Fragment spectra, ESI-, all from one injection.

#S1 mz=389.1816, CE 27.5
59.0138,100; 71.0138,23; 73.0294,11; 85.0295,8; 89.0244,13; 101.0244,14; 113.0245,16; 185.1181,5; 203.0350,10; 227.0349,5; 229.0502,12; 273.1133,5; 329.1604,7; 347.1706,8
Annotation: Assigned ions: 71.0138 C3H3O2-, 59.0138 C2H3O2-. Likely formula C18H30O9 ([M-H]-, ion C18H29O9-).

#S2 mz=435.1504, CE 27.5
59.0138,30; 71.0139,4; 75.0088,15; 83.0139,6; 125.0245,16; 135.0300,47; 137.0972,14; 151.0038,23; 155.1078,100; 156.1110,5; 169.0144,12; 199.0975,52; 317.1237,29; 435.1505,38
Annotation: Peaks explained: 199.0975 C10H15O4-, 155.1078 C9H15O2-, 135.0300 C4H7O5-, 59.0138 C2H3O2-. The ion is C18H27O12-.

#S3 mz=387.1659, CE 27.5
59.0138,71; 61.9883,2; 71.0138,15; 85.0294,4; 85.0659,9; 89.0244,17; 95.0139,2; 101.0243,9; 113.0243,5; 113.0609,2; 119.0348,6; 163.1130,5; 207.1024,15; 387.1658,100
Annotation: Assigned ions: 89.0244 C3H5O3-, 59.0138 C2H3O2-. Likely formula C18H28O9 ([M-H]-, ion C18H27O9-). Class: Fatty Acyls.
Candidates for C18H28O9 [M-H]-, with the chance of each: 12:4+3O fatty acyl hexoside, O=C(O)CC1CCC(=O)C1CC=CCCOC1OC(CO)C(O)C(O)C1O 30%; CC=CC(CC1C(=O)CCC1CC(=O)O)OC1OC(CO)C(O)C(O)C1O 7%; beta-Glucopyranosyl-11-hydroxyjasmonic acid, CC(C=CCC1C(=O)CCC1CC(=O)O)OC1OC(CO)C(O)C(O)C1O 5%; O=C(O)CC1CCC(=O)C1CC=CCCOC1C(CO)OC(O)C(O)C1O 4%; CCC=CCC1C(=O)CC(OC2OC(CO)C(O)C(O)C2O)C1CC(=O)O 4%; not listed 50%

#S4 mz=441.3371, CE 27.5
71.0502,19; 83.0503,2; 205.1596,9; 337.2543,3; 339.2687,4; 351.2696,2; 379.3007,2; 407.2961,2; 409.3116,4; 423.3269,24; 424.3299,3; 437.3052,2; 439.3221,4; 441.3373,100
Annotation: Peaks explained: 423.3269 C29H43O2-, 205.1596 C14H21O-, 71.0502 C4H7O-. Likely formula C29H46O3 ([M-H]-, ion C29H45O3-).

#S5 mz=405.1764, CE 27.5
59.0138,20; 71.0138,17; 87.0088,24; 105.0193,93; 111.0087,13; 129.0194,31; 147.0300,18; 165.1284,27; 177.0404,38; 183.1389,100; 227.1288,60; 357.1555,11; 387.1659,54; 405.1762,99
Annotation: Fragments: 387.1659 C18H27O9-, 227.1288 C12H19O4-, 183.1389 C11H19O2-, 105.0193 C3H5O4-. The ion is C18H29O10-.

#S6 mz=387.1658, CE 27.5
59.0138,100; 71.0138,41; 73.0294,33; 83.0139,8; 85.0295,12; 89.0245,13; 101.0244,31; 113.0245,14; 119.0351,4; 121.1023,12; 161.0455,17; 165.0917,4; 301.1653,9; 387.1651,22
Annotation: Fragment formulas: 73.0294 C3H5O2-, 71.0138 C3H3O2-, 59.0138 C2H3O2-. Likely formula C18H28O9 ([M-H]-, ion C18H27O9-). Class: Prenol lipids.
Candidates for C18H28O9 [M-H]-, with the chance of each: CC(=O)OCC1OC(OCC=C(C)CCC=C(C)C(=O)O)C(O)C(O)C1O (in silico) 19%; CC(=O)OCC1OC(OCC(C)=CCCC(C)=CC(=O)O)C(O)C(O)C1O (in silico) 4%; not listed 77%

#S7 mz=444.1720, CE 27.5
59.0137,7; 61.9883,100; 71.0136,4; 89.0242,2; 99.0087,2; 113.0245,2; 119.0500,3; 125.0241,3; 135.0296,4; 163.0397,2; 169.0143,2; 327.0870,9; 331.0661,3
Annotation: Unassigned.

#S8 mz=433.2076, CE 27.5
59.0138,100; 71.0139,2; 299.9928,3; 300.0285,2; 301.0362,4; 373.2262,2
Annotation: The ion is C20H33O10-.

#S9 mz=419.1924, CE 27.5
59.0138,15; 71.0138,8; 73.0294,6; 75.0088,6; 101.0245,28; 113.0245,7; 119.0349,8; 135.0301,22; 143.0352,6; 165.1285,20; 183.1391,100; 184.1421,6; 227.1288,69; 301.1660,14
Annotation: Likely formula C19H32O10 ([M-H]-, ion C19H31O10-).

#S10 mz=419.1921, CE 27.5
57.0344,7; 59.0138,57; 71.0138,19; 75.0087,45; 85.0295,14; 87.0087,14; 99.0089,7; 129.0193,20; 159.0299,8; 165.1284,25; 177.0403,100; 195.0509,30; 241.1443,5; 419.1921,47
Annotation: Assigned ions: 177.0403 C6H9O6-, 75.0087 C2H3O3-, 59.0138 C2H3O2-. Likely formula C19H32O10 ([M-H]-, ion C19H31O10-).

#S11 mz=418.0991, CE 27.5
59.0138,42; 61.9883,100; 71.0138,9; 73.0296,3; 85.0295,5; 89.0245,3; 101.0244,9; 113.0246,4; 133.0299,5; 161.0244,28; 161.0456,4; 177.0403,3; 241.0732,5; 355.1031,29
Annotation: Precursor ion composition C16H20NO12-; no structure assigned.

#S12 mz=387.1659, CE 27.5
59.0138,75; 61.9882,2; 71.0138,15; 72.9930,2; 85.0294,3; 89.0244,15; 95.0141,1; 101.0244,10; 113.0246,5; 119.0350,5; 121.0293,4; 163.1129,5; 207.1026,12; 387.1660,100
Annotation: Peaks explained: 89.0244 C3H5O3-, 71.0138 C3H3O2-, 59.0138 C2H3O2-. Likely formula C18H28O9 ([M-H]-, ion C18H27O9-). Class: Fatty Acyls.
Candidates for C18H28O9 [M-H]-, with the chance of each: 12:4+3O fatty acyl hexoside, O=C(O)CC1CCC(=O)C1CC=CCCOC1OC(CO)C(O)C(O)C1O 30%; CC=CC(CC1C(=O)CCC1CC(=O)O)OC1OC(CO)C(O)C(O)C1O 7%; beta-Glucopyranosyl-11-hydroxyjasmonic acid, CC(C=CCC1C(=O)CCC1CC(=O)O)OC1OC(CO)C(O)C(O)C1O 5%; O=C(O)CC1CCC(=O)C1CC=CCCOC1C(CO)OC(O)C(O)C1O 4%; CCC=CCC1C(=O)CC(OC2OC(CO)C(O)C(O)C2O)C1CC(=O)O 4%; not listed 50%

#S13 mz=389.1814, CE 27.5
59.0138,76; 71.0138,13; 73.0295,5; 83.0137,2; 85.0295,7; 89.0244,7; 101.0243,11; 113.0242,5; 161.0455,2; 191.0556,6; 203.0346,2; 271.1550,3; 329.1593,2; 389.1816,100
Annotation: Fragment formulas: 71.0138 C3H3O2-, 59.0138 C2H3O2-. Likely formula C18H30O9 ([M-H]-, ion C18H29O9-).

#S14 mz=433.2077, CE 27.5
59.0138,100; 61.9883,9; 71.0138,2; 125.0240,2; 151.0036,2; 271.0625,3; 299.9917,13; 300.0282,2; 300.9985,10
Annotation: The ion is C20H33O10-.

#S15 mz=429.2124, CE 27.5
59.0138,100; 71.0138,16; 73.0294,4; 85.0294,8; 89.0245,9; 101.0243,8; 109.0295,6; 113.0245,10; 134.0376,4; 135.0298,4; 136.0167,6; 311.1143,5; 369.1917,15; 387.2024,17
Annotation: Fragments: 387.2024 C19H31O8-, 59.0138 C2H3O2-. The ion is C21H33O9-.

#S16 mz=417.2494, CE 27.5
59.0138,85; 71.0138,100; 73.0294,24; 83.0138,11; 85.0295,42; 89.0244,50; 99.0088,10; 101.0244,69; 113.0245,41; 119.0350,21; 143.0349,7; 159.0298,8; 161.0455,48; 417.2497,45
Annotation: Main product ions: 101.0244 C4H5O3-, 71.0138 C3H3O2-, 59.0138 C2H3O2-. The ion is C21H37O8-. Class: Prenol lipids.

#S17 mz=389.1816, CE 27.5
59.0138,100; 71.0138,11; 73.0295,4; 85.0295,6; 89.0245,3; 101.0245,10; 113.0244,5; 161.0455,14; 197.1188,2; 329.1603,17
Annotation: Main product ions: 329.1603 C16H25O7-, 161.0455 C6H9O5-, 71.0138 C3H3O2-, 59.0138 C2H3O2-. The ion is C18H29O9-.

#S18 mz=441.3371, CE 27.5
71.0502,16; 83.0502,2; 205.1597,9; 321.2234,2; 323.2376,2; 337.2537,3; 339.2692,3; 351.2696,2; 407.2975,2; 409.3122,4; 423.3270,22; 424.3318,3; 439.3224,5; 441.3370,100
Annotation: Assigned ions: 423.3270 C29H43O2-, 409.3122 C28H41O2-, 205.1597 C14H21O-, 71.0502 C4H7O-. Likely formula C29H46O3 ([M-H]-, ion C29H45O3-).

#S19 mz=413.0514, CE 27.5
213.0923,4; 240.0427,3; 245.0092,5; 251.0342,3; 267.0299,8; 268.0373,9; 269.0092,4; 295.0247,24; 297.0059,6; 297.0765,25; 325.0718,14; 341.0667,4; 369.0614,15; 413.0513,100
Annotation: Peaks explained: 369.0614 C19H13O8-, 341.0667 C18H13O7-, 325.0718 C18H13O6-, 297.0765 C17H13O5-. Likely formula C20H14O10 ([M-H]-, ion C20H13O10-).

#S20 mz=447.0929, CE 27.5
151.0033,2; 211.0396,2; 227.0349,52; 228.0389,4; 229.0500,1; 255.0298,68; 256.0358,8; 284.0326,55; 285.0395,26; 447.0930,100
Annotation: Neutral formula C21H20O11 ([M-H]-); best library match Kaempferol-3-O-glucoside, SMILES O=c1c(OC2OC(CO)C(O)C(O)C2O)c(-c2ccc(O)cc2)oc2cc(O)cc(O)c12. Regioisomers cannot be ruled out by MS2. (Flavonoids). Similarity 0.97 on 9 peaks.

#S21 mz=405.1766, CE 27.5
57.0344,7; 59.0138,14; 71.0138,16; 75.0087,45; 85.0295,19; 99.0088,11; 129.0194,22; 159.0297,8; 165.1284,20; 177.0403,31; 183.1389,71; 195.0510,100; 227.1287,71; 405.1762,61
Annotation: Peaks explained: 227.1287 C12H19O4-, 195.0510 C6H11O7-, 183.1389 C11H19O2-, 75.0087 C2H3O3-. The ion is C18H29O10-.

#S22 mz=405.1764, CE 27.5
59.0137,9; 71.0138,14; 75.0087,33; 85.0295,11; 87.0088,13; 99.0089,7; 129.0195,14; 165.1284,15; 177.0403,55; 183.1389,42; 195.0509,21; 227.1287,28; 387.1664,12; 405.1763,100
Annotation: Assigned ions: 183.1389 C11H19O2-, 177.0403 C6H9O6-, 75.0087 C2H3O3-. Likely formula C18H30O10 ([M-H]-, ion C18H29O10-).

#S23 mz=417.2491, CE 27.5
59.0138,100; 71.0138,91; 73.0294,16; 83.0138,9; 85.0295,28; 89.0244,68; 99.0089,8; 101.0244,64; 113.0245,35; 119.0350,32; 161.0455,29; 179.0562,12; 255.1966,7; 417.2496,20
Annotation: Peaks explained: 119.0350 C4H7O4-, 113.0245 C5H5O3-, 101.0244 C4H5O3-, 89.0244 C3H5O3-, 71.0138 C3H3O2-, 59.0138 C2H3O2-. The ion is C21H37O8-. Class: Prenol lipids.

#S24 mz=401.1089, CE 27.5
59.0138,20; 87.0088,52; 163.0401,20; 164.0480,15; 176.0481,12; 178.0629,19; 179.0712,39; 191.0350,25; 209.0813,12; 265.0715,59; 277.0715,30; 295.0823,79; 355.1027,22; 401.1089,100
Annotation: Assigned ions: 295.0823 C14H15O7-, 265.0715 C13H13O6-. The ion is C17H21O11-.

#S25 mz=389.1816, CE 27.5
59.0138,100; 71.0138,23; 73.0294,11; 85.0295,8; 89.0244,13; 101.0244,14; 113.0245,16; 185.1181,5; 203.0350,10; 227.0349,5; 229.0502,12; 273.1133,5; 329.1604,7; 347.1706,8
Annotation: Peaks explained: 71.0138 C3H3O2-, 59.0138 C2H3O2-. Likely formula C18H30O9 ([M-H]-, ion C18H29O9-).

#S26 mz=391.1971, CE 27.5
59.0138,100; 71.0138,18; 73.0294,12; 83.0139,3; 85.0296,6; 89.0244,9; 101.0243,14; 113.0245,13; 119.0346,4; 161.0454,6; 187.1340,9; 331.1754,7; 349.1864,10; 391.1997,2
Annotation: Assigned ions: 101.0243 C4H5O3-, 71.0138 C3H3O2-, 59.0138 C2H3O2-. Likely formula C18H32O9 ([M-H]-, ion C18H31O9-). Class: Prenol lipids.

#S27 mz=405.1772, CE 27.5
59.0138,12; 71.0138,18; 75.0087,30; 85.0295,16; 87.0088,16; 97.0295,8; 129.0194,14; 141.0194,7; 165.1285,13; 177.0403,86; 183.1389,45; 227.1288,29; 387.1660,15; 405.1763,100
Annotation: The ion is C18H29O10-.

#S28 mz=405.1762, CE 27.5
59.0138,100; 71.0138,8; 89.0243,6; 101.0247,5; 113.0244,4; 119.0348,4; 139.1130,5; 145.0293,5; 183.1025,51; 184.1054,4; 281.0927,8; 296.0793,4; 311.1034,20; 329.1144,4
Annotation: Fragment formulas: 183.1025 C10H15O3-, 145.0293 C9H5O2-, 139.1130 C9H15O-, 89.0243 C3H5O3-, 71.0138 C3H3O2-, 59.0138 C2H3O2-. The ion is C18H29O10-.

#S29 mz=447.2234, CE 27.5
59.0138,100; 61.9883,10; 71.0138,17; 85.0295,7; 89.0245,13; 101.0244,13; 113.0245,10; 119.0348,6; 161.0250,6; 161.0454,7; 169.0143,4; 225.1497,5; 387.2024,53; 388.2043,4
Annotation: Peaks explained: 387.2024 C19H31O8-, 89.0245 C3H5O3-, 71.0138 C3H3O2-, 59.0138 C2H3O2-. The ion is C21H35O10-.

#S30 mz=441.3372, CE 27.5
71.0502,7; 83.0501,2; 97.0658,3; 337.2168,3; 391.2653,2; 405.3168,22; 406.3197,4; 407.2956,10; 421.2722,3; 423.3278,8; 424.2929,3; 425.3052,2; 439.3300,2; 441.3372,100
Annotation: The ion is C29H45O3-.

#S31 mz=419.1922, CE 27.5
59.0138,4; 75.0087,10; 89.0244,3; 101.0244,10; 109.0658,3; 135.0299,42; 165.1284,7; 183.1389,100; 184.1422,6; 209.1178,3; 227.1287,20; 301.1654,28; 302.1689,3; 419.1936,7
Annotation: The ion is C19H31O10-.

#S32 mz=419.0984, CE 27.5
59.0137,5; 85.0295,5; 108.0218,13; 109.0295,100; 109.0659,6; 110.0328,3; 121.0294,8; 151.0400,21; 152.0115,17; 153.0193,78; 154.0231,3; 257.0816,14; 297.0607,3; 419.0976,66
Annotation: Main product ions: 257.0816 C15H13O4-, 153.0193 C7H5O4-, 151.0400 C8H7O3-, 121.0294 C7H5O2-, 109.0659 C7H9O-, 109.0295 C6H5O2-. Likely formula C20H20O10 ([M-H]-, ion C20H19O10-).

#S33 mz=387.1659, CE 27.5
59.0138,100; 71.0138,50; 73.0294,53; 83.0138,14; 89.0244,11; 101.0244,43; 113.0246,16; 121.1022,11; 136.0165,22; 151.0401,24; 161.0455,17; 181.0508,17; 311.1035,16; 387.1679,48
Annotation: Peaks explained: 181.0508 C9H9O4-, 151.0401 C8H7O3-, 101.0244 C4H5O3-, 73.0294 C3H5O2-, 71.0138 C3H3O2-, 59.0138 C2H3O2-. Likely formula C18H28O9 ([M-H]-, ion C18H27O9-). Class: Prenol lipids.
Candidates for C18H28O9 [M-H]-, with the chance of each: CC(=O)OCC1OC(OCC=C(C)CCC=C(C)C(=O)O)C(O)C(O)C1O (in silico) 19%; CC(=O)OCC1OC(OCC(C)=CCCC(C)=CC(=O)O)C(O)C(O)C1O (in silico) 4%; not listed 77%

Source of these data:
Organism listed for the study: Rosa multiflora
MS platform: Q Exactive
Study: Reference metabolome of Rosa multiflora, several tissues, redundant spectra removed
